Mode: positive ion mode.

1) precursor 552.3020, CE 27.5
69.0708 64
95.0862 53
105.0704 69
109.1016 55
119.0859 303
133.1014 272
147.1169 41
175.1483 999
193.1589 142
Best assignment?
C25H46NO12+; most likely C25H42O12 as [M+NH4]+. No structure assigned. Class: Prenol lipids. (p = 0.99).
Ranked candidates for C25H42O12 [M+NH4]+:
CC1=C(C=CC(C)OC2OC(CO)C(O)C(O)C2O)C(C)(C)CC(OC2OC(CO)C(O)C(O)C2O)C1: 0.23
3-hydroxy-beta-ionol 3-[glucosyl-(1->6)-glucoside], CC1=C(C=CC(C)O)C(C)(C)CC(OC2OC(COC3OC(CO)C(O)C(O)C3O)C(O)C(O)C2O)C1: 0.06
none of these: 0.71

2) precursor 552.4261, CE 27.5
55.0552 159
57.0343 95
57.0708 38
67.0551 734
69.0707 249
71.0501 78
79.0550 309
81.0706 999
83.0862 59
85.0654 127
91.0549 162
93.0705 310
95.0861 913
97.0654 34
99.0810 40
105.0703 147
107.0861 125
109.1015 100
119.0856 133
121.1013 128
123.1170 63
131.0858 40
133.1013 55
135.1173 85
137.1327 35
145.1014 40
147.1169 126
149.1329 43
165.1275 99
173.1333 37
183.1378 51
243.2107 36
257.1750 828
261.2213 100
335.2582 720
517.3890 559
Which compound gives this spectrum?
C32H58NO6+; most likely C32H54O6 as [M+NH4]+. No structure assigned. Class: Glycerolipids. (p = 0.99).

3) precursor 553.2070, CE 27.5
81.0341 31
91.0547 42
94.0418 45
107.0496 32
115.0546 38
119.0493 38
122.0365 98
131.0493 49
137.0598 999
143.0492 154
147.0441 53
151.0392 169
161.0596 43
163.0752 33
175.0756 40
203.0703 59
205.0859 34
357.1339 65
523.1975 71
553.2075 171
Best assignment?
Best ion formula, uncertain: C30H33O10+. (p = 0.76).

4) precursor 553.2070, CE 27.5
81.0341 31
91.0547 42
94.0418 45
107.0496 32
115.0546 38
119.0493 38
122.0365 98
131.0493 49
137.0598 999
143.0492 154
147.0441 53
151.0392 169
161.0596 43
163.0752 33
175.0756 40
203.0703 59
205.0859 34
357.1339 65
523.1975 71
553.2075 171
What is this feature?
Best ion formula, uncertain: C30H33O10+. (p = 0.76).

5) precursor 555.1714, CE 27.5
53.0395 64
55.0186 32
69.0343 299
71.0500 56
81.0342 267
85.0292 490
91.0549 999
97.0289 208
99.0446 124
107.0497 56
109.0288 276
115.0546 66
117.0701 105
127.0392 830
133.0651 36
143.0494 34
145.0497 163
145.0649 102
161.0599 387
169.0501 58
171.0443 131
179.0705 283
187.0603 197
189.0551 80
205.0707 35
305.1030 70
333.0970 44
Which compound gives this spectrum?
The ion is C25H31O14+. (p = 0.98).

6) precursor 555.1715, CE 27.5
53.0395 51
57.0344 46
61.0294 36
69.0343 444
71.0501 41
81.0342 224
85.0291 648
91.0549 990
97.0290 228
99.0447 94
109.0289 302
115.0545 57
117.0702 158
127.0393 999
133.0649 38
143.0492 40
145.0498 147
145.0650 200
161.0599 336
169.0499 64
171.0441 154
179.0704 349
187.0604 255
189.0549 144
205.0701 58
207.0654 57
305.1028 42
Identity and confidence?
The ion is C25H31O14+. (p = 0.98).

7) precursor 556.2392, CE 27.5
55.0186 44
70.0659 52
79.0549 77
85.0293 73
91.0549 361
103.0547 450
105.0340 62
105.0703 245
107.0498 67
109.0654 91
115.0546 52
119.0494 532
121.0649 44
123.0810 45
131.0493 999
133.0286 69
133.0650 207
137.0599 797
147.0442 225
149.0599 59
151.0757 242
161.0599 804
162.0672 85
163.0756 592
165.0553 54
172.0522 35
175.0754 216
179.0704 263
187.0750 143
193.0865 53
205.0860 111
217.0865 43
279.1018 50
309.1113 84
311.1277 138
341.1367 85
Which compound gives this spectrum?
The ion is C26H38NO12+. (p = 1.00).

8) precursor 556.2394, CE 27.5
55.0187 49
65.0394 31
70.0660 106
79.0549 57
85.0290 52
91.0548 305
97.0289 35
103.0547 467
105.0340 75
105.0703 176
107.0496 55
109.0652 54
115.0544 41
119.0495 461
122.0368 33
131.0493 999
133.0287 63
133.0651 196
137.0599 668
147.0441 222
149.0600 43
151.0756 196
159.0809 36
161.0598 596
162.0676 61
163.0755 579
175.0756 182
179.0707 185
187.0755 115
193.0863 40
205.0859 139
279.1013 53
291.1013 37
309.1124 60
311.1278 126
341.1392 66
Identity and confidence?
The ion is C26H38NO12+. (p = 1.00).

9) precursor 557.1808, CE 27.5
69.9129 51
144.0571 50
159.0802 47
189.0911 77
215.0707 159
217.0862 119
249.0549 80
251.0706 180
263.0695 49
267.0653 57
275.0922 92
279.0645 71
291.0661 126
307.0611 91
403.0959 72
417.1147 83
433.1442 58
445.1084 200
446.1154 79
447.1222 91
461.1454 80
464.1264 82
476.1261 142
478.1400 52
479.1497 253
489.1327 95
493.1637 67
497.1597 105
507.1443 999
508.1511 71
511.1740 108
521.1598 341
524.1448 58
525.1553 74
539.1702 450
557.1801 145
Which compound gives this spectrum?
C32H29O9+; most likely C32H28O9 as [M+H]+. No structure assigned. (p = 0.95).
Ranked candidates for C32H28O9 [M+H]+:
COc1cc2c(c(O)c1-c1c(OC)cc3cc4c(c(O)c3c1O)C(=O)CC(C)(O)C4)C(=O)c1c(O)cc(C)cc1C2 (in silico): 0.09
COc1cc2c(c(O)c1-c1c(OC)cc(O)c3c(O)c4c(cc13)CC(C)(O)CC4=O)C(=O)c1c(O)cc(C)cc1C2: 0.05
none of these: 0.86

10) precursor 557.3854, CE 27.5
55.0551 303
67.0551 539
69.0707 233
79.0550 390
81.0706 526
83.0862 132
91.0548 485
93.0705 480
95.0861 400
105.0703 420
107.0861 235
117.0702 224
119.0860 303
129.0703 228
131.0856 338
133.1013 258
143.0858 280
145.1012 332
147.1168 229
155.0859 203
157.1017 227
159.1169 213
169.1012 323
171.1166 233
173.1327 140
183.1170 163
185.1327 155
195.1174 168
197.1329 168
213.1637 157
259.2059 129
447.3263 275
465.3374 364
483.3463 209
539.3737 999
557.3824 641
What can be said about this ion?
The ion is C34H53O6+. (p = 1.00).

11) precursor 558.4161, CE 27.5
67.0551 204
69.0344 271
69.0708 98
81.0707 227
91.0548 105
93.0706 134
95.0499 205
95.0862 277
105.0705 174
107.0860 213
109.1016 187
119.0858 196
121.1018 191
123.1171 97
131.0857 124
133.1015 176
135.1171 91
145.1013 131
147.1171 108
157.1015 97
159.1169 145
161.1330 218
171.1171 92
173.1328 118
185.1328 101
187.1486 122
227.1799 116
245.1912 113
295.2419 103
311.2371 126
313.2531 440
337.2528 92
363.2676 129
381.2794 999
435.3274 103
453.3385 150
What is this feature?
The ion is C34H56NO5+. (p = 0.99).

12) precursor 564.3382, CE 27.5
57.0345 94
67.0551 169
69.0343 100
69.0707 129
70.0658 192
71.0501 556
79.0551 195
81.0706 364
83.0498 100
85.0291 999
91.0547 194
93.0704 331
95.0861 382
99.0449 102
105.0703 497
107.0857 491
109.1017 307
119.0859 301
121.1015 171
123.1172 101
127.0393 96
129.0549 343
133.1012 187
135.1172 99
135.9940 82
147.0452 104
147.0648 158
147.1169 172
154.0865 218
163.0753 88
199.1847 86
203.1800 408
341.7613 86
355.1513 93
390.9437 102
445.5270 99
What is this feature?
The ion is C27H50NO11+. (p = 0.99).

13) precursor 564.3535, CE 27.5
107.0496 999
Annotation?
The ion is C31H50NO8+. (p = 0.94).

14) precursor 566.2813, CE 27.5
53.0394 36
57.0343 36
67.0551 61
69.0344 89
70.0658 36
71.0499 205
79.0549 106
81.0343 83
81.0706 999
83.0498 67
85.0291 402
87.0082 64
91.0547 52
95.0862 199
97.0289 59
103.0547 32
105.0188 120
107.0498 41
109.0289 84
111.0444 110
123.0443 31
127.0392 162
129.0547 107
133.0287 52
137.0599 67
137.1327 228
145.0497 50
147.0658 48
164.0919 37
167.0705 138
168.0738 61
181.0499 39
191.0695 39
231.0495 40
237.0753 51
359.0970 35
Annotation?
C25H44NO13+; most likely C25H40O13 as [M+NH4]+. No structure assigned. (p = 0.96).

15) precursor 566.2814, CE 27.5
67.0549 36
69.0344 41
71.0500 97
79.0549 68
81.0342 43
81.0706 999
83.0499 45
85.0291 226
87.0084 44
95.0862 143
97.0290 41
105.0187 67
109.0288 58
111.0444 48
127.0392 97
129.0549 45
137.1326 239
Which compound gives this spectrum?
C25H44NO13+; most likely C25H40O13 as [M+NH4]+. No structure assigned. (p = 0.99).

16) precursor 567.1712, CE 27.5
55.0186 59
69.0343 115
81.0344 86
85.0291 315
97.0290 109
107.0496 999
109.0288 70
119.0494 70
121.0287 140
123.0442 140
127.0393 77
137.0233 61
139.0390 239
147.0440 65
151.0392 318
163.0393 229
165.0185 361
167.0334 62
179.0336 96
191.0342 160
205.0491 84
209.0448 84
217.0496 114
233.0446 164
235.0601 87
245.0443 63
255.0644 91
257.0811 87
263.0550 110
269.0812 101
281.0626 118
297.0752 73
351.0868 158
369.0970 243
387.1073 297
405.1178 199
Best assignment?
The ion is C26H31O14+. (p = 0.98).

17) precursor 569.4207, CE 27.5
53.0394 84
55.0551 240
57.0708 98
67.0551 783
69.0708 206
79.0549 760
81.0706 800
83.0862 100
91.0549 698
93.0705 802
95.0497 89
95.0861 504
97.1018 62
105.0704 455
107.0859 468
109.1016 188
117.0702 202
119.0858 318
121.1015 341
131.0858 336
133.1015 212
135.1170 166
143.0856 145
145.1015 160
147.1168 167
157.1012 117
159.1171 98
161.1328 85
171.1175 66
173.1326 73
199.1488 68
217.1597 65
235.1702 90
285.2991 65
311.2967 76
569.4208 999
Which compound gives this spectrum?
The ion is C36H57O5+. (p = 0.94).

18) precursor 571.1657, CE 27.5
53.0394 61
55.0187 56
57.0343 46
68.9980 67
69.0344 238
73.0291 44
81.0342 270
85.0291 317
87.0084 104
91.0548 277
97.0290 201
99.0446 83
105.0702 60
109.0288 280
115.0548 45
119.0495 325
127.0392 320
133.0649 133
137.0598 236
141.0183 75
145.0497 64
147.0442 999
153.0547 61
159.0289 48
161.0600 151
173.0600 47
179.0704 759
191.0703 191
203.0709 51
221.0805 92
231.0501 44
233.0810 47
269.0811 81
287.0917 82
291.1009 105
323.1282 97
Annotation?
Best ion formula, uncertain: C25H31O15+. (p = 0.68).

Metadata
Species named by the depositors: Arundina graminifolia
Acquired on: Q Exactive
Project: Reference metabolome of Arundina graminifolia, several tissues, redundant spectra removed
